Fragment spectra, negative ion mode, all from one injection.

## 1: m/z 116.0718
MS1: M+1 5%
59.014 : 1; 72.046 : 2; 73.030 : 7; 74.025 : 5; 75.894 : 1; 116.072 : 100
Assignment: The ion is C5H10NO2-. Class: Carboxylic acids and derivatives. RT = 9.0 min CE 40.
Annotated peaks: 59.014 = C2H3O2- (loss of C3H7N); 72.046 = C3H6NO- (loss of C2H4O); 73.030 = C3H5O2- (loss of C2H5N); 74.025 = C2H4NO2- (loss of C3H6); 116.072 = C5H10NO2- precursor

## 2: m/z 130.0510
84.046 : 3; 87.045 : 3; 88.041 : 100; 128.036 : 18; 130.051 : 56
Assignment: The ion is C5H8NO3-. Class: Carboxylic acids and derivatives. RT = 8.4 min CE 40.
Annotated peaks: 88.041 = C3H6NO2- (loss of C2H2O); 130.051 = C5H8NO3- precursor

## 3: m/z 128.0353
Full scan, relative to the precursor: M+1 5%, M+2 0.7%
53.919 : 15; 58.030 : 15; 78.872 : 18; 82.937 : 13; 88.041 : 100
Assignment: The ion is C5H6NO3-. RT = 7.8 min CE 40.
Annotated peaks: 58.030 = C2H4NO- (loss of C3H2O2)

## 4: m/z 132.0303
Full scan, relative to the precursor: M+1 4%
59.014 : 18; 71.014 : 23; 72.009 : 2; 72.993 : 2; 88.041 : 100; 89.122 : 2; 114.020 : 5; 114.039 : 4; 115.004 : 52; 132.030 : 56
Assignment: C4H7NO4, seen as [M-H]-; assigned to Aspartic acid, NC(CC(=O)O)C(=O)O. Class: Carboxylic acids and derivatives. RT = 9.1 min CE 40.
Annotated peaks: 59.014 = C2H3O2- acetate or sugar cross-ring ion; 71.014 = C3H3O2- (loss of CH3NO2); 88.041 = C3H6NO2- (loss of CO2); 114.020 = C4H4NO3- (loss of H2O); 115.004 = C4H3O4- (loss of NH3); 132.030 = C4H6NO4- precursor
Possible structures for C4H7NO4 [M-H]- (probability): Aspartic acid, NC(CC(=O)O)C(=O)O (0.96); not listed (0.04)

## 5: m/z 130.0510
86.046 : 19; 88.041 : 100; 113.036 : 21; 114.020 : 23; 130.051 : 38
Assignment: The ion is C5H8NO3-. RT = 9.2 min CE 40.
Annotated peaks: 88.041 = C3H6NO2- (loss of C2H2O); 114.020 = C4H4NO3- (loss of CH4); 130.051 = C5H8NO3- precursor

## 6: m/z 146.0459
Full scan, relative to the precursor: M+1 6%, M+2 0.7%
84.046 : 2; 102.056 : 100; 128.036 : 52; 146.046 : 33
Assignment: C5H9NO4, seen as [M-H]-; assigned to glutamic acid, NC(CCC(=O)O)C(=O)O. Class: Carboxylic acids and derivatives. RT = 8.9 min CE 40.
Annotated peaks: 102.056 = C4H8NO2- (loss of CO2); 128.036 = C5H6NO3- (loss of H2O); 146.046 = C5H8NO4- precursor
Possible structures for C5H9NO4 [M-H]- (probability): glutamic acid, NC(CCC(=O)O)C(=O)O (0.96); not listed (0.04)

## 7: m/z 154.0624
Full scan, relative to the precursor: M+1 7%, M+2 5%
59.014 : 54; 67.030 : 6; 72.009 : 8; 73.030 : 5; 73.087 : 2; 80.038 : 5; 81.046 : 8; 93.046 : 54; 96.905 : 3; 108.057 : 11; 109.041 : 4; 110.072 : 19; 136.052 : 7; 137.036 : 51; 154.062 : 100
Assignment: The ion is C6H8N3O2-. Class: Carboxylic acids and derivatives. RT = 9.2 min CE 40.
Annotated peaks: 59.014 = C2H3O2- (loss of C4H5N3); 67.030 = C3H3N2- (loss of C3H5NO2); 72.009 = C2H2NO2- (loss of C4H6N2); 73.030 = C3H5O2- (loss of C3H3N3); 81.046 = C4H5N2- (loss of C2H3NO2); 93.046 = C5H5N2- (loss of CH3NO2); 108.057 = C5H6N3- (loss of CH2O2); 109.041 = C5H5N2O- (loss of CH3NO); 110.072 = C5H8N3- (loss of CO2); 136.052 = C6H6N3O- (loss of H2O); 137.036 = C6H5N2O2- (loss of NH3); 154.062 = C6H8N3O2- precursor

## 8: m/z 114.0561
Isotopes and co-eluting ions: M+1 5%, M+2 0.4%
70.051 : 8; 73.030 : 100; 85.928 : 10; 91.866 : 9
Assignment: The ion is C5H8NO2-. RT = 8.0 min CE 40.
Annotated peaks: 73.030 = C3H5O2- (loss of C2H3N)

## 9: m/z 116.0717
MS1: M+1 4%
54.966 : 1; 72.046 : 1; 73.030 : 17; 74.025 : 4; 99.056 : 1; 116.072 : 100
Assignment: The ion is C5H10NO2-. RT = 8.2 min CE 40.
Annotated peaks: 72.046 = C3H6NO- (loss of C2H4O); 73.030 = C3H5O2- (loss of C2H5N); 74.025 = C2H4NO2- (loss of C3H6); 116.072 = C5H10NO2- precursor

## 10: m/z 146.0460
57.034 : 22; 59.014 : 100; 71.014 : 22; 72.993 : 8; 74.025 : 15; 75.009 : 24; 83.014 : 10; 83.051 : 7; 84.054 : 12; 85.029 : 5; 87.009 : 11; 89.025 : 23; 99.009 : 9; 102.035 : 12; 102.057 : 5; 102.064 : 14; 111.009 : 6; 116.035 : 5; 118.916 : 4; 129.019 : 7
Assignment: The ion is C5H8NO4-. RT = 8.3 min CE 40.
Annotated peaks: 57.034 = C3H5O- (loss of C2H3NO3); 59.014 = C2H3O2- (loss of C3H5NO2); 71.014 = C3H3O2- (loss of C2H5NO2); 72.993 = C2HO3- (loss of C3H7NO); 74.025 = C2H4NO2- (loss of C3H4O2); 75.009 = C2H3O3- (loss of C3H5NO); 83.014 = C4H3O2- (loss of CH5NO2); 85.029 = C4H5O2- (loss of CH3NO2); 87.009 = C3H3O3- (loss of C2H5NO); 89.025 = C3H5O3- (loss of C2H3NO); 99.009 = C4H3O3- (loss of CH5NO); 102.057 = C4H8NO2- (loss of CO2); 111.009 = C5H3O3- (loss of H2O + NH3); 116.035 = C4H6NO3- (loss of CH2O); 129.019 = C5H5O4- (loss of NH3)

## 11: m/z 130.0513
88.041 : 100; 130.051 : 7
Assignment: The ion is C5H8NO3-. Class: Carboxylic acids and derivatives. RT = 8.6 min CE 40.
Annotated peaks: 88.041 = C3H6NO2- (loss of C2H2O); 130.051 = C5H8NO3- precursor

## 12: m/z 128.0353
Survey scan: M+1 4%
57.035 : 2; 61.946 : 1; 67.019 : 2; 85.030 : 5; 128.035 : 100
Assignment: The ion is C5H6NO3-. RT = 8.0 min CE 40.
Annotated peaks: 57.035 = C3H5O- (loss of C2HNO2); 67.019 = C4H3O- (loss of CH3NO2); 85.030 = C4H5O2- (loss of HNCO); 128.035 = C5H6NO3- precursor

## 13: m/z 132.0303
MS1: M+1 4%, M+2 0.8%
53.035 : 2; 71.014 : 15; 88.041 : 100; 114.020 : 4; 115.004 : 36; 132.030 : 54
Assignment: C4H7NO4, seen as [M-H]-; assigned to Aspartic acid, NC(CC(=O)O)C(=O)O. Class: Carboxylic acids and derivatives. RT = 8.9 min CE 40.
Annotated peaks: 71.014 = C3H3O2- (loss of CH3NO2); 88.041 = C3H6NO2- (loss of CO2); 114.020 = C4H4NO3- (loss of H2O); 115.004 = C4H3O4- (loss of NH3); 132.030 = C4H6NO4- precursor
Possible structures for C4H7NO4 [M-H]- (probability): Aspartic acid, NC(CC(=O)O)C(=O)O (0.97); not listed (0.03)

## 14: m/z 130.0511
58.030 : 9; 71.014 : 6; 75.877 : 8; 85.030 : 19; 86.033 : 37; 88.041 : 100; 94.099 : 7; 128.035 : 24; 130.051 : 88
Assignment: The ion is C5H8NO3-. Class: Carboxylic acids and derivatives. RT = 8.8 min CE 40.
Annotated peaks: 58.030 = C2H4NO- (loss of C3H4O2); 71.014 = C3H3O2- (loss of C2H5NO); 85.030 = C4H5O2- (loss of CH3NO); 88.041 = C3H6NO2- (loss of C2H2O); 130.051 = C5H8NO3- precursor

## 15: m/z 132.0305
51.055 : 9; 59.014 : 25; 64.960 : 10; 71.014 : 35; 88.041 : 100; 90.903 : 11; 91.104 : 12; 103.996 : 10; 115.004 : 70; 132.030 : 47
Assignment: C4H7NO4, seen as [M-H]-; assigned to Aspartic acid, NC(CC(=O)O)C(=O)O. Class: Carboxylic acids and derivatives. RT = 9.3 min CE 40.
Annotated peaks: 59.014 = C2H3O2- acetate or sugar cross-ring ion; 71.014 = C3H3O2- (loss of CH3NO2); 88.041 = C3H6NO2- (loss of CO2); 115.004 = C4H3O4- (loss of NH3); 132.030 = C4H6NO4- precursor
Possible structures for C4H7NO4 [M-H]- (probability): Aspartic acid, NC(CC(=O)O)C(=O)O (0.93); not listed (0.07)

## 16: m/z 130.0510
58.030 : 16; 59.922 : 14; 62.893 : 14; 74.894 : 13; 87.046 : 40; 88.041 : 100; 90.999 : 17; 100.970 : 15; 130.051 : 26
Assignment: The ion is C5H8NO3-. Class: Carboxylic acids and derivatives. RT = 8.0 min CE 40.
Annotated peaks: 58.030 = C2H4NO- (loss of C3H4O2); 87.046 = C4H7O2- (loss of HNCO); 88.041 = C3H6NO2- (loss of C2H2O); 130.051 = C5H8NO3- precursor

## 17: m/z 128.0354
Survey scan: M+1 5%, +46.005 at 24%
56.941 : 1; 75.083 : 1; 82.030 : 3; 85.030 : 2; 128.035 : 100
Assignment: The ion is C5H6NO3-. RT = 8.4 min CE 40.
Annotated peaks: 82.030 = C4H4NO- (loss of CH2O2); 85.030 = C4H5O2- (loss of HNCO); 128.035 = C5H6NO3- precursor

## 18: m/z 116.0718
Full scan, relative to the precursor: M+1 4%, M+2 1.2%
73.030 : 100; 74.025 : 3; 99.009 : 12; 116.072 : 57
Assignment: The ion is C5H10NO2-. Class: Carboxylic acids and derivatives. RT = 8.6 min CE 40.
Annotated peaks: 73.030 = C3H5O2- (loss of C2H5N); 116.072 = C5H10NO2- precursor

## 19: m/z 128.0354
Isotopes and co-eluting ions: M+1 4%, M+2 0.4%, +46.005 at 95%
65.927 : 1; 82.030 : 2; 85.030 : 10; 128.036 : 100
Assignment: The ion is C5H6NO3-. RT = 8.6 min CE 40.
Annotated peaks: 82.030 = C4H4NO- (loss of CH2O2); 85.030 = C4H5O2- (loss of HNCO); 128.036 = C5H6NO3- precursor

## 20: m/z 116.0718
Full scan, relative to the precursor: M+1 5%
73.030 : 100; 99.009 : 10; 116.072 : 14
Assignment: The ion is C5H10NO2-. Class: Carboxylic acids and derivatives. RT = 8.4 min CE 40.
Annotated peaks: 73.030 = C3H5O2- (loss of C2H5N); 116.072 = C5H10NO2- precursor

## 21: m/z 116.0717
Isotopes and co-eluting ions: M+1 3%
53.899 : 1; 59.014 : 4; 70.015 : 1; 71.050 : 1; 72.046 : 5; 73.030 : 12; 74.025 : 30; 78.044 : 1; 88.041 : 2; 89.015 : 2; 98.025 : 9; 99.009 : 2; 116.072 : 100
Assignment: The ion is C5H10NO2-. Class: Carboxylic acids and derivatives. RT = 7.6 min CE 40.
Annotated peaks: 59.014 = C2H3O2- (loss of C3H7N); 71.050 = C4H7O- (loss of CH3NO); 72.046 = C3H6NO- (loss of C2H4O); 73.030 = C3H5O2- (loss of C2H5N); 74.025 = C2H4NO2- (loss of C3H6); 88.041 = C3H6NO2- (loss of C2H4); 116.072 = C5H10NO2- precursor

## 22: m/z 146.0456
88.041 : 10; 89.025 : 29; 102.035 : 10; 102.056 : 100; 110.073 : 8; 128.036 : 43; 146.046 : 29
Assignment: Ion C5H8NO4-, likely [M-H]- of C5H9NO4; structure open. RT = 9.3 min CE 40.
Annotated peaks: 88.041 = C3H6NO2- (loss of C2H2O2); 89.025 = C3H5O3- (loss of C2H3NO); 102.056 = C4H8NO2- (loss of CO2); 128.036 = C5H6NO3- (loss of H2O); 146.046 = C5H8NO4- precursor
Possible structures for C5H9NO4 [M-H]- (probability): glutamic acid, NC(CCC(=O)O)C(=O)O (0.18); threo-beta-Methylaspartic acid, CC(C(=O)O)C(N)C(=O)O (0.07); 3-Aminopentanedioic acid, NC(CC(=O)O)CC(=O)O (0.04); not listed (0.71)

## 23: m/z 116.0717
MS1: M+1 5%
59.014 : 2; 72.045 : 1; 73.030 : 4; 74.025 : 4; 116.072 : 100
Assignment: The ion is C5H10NO2-. Class: Carboxylic acids and derivatives. RT = 9.2 min CE 40.
Annotated peaks: 59.014 = C2H3O2- (loss of C3H7N); 72.045 = C3H6NO- (loss of C2H4O); 73.030 = C3H5O2- (loss of C2H5N); 74.025 = C2H4NO2- (loss of C3H6); 116.072 = C5H10NO2- precursor

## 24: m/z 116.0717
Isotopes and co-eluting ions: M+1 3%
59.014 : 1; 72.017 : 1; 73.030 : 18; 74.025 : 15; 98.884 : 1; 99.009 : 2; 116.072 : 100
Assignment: The ion is C5H10NO2-. Class: Carboxylic acids and derivatives. RT = 8.8 min CE 40.
Annotated peaks: 59.014 = C2H3O2- (loss of C3H7N); 73.030 = C3H5O2- (loss of C2H5N); 74.025 = C2H4NO2- (loss of C3H6); 116.072 = C5H10NO2- precursor

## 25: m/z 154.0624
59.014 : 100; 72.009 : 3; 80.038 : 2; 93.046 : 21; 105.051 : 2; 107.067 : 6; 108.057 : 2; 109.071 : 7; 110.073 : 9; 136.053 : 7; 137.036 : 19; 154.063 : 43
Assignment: The ion is C6H8N3O2-. Class: Carboxylic acids and derivatives. RT = 8.8 min CE 40.
Annotated peaks: 59.014 = C2H3O2- (loss of C4H5N3); 93.046 = C5H5N2- (loss of CH3NO2); 110.073 = C5H8N3- (loss of CO2); 136.053 = C6H6N3O- (loss of H2O); 137.036 = C6H5N2O2- (loss of NH3); 154.063 = C6H8N3O2- precursor

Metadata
Sample origin: Mus musculus
Instrument: Thermo Q Exactive Orbitrap
Run details: time: 2 hours after treatment; material: tumor interstitial fluid (pancreatic ductal adenocarcinoma); treatment: vehicle (saline, oral gavage); chromatography: HILIC; XBridge Amide (100 x 4.6mm,3.5um)
Dataset: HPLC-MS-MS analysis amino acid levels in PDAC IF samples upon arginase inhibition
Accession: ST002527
